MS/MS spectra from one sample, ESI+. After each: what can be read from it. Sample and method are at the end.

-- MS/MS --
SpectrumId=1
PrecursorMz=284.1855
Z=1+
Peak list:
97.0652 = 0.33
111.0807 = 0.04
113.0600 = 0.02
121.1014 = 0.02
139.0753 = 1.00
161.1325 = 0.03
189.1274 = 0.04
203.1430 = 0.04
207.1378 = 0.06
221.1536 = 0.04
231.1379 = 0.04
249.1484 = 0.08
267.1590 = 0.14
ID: Ion C15H26NO4+, likely [M+NH4]+ of C15H22O4; structure open. Observed at 8.3 min.
Peak assignments: 97.0652 = C6H9O+ | 111.0807 = C7H11O+ | 139.0753 = C8H11O2+ | 203.1430 = C14H19O+ | 207.1378 = C13H19O2+ | 221.1536 = C14H21O2+ | 249.1484 = C15H21O3+ | 267.1590 = C15H23O4+

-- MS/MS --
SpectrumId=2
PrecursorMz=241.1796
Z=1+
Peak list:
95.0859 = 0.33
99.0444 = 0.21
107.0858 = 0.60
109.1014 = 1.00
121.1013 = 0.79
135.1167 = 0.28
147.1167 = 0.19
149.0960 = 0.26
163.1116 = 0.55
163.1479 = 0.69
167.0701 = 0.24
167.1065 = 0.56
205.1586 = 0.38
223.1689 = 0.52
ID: Ion C14H25O3+, likely [M+H]+ of C14H24O3; structure open. Observed at 8.4 min.
Peak assignments: 95.0859 = C7H11+ | 99.0444 = C5H7O2+ | 107.0858 = C8H11+ | 109.1014 = C8H13+ | 135.1167 = C10H15+ | 147.1167 = C11H15+ | 163.1116 = C11H15O+ | 163.1479 = C12H19+ | 167.1065 = C10H15O2+ | 205.1586 = C14H21O+ | 223.1689 = C14H23O2+

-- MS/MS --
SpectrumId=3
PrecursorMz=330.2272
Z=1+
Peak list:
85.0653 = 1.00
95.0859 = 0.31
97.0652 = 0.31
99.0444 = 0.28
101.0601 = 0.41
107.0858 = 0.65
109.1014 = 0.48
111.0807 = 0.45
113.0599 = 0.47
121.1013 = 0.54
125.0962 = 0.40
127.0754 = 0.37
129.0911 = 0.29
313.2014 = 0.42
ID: Composition C17H32NO5+; not identified further. Observed at 8.4 min.
Peak assignments: 85.0653 = C5H9O+ | 95.0859 = C7H11+ | 97.0652 = C6H9O+ | 99.0444 = C5H7O2+ | 101.0601 = C5H9O2+ | 107.0858 = C8H11+ | 109.1014 = C8H13+ | 111.0807 = C7H11O+ | 113.0599 = C6H9O2+ | 125.0962 = C8H13O+ | 127.0754 = C7H11O2+ | 129.0911 = C7H13O2+ | 313.2014 = C17H29O5+

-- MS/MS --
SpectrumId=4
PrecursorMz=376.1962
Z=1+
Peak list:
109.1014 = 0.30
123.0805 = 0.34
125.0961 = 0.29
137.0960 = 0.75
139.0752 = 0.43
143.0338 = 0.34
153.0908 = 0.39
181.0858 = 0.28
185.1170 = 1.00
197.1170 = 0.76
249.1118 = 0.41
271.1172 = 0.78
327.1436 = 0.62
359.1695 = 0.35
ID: Composition C17H30NO8+; not identified further. Observed at 8.4 min.
Peak assignments: 109.1014 = C8H13+ | 125.0961 = C8H13O+ | 139.0752 = C8H11O2+ | 143.0338 = C6H7O4+ | 153.0908 = C9H13O2+ | 181.0858 = C10H13O3+ | 185.1170 = C10H17O3+ | 197.1170 = C11H17O3+ | 249.1118 = C14H17O4+ | 271.1172 = C13H19O6+ | 327.1436 = C16H23O7+ | 359.1695 = C17H27O8+

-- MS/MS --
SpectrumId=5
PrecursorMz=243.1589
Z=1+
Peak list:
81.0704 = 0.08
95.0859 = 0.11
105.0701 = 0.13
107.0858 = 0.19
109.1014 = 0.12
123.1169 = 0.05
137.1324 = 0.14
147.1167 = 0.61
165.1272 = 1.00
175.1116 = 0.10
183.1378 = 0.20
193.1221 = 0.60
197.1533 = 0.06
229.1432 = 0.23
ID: Composition C13H23O4+; not identified further. Observed at 8.4 min.
Peak assignments: 81.0704 = C6H9+ | 95.0859 = C7H11+ | 105.0701 = C8H9+ | 107.0858 = C8H11+ | 109.1014 = C8H13+ | 123.1169 = C9H15+ | 137.1324 = C10H17+ | 147.1167 = C11H15+ | 165.1272 = C11H17O+ | 175.1116 = C12H15O+ | 183.1378 = C11H19O2+ | 193.1221 = C12H17O2+ | 197.1533 = C12H21O2+ | 229.1432 = C12H21O4+

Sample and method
Source given for the study: environmental samples
Instrument: Q Exactive
Material: seawater dissolved organic matter
Extract: solid-phase extraction, PPL cartridge
Setting: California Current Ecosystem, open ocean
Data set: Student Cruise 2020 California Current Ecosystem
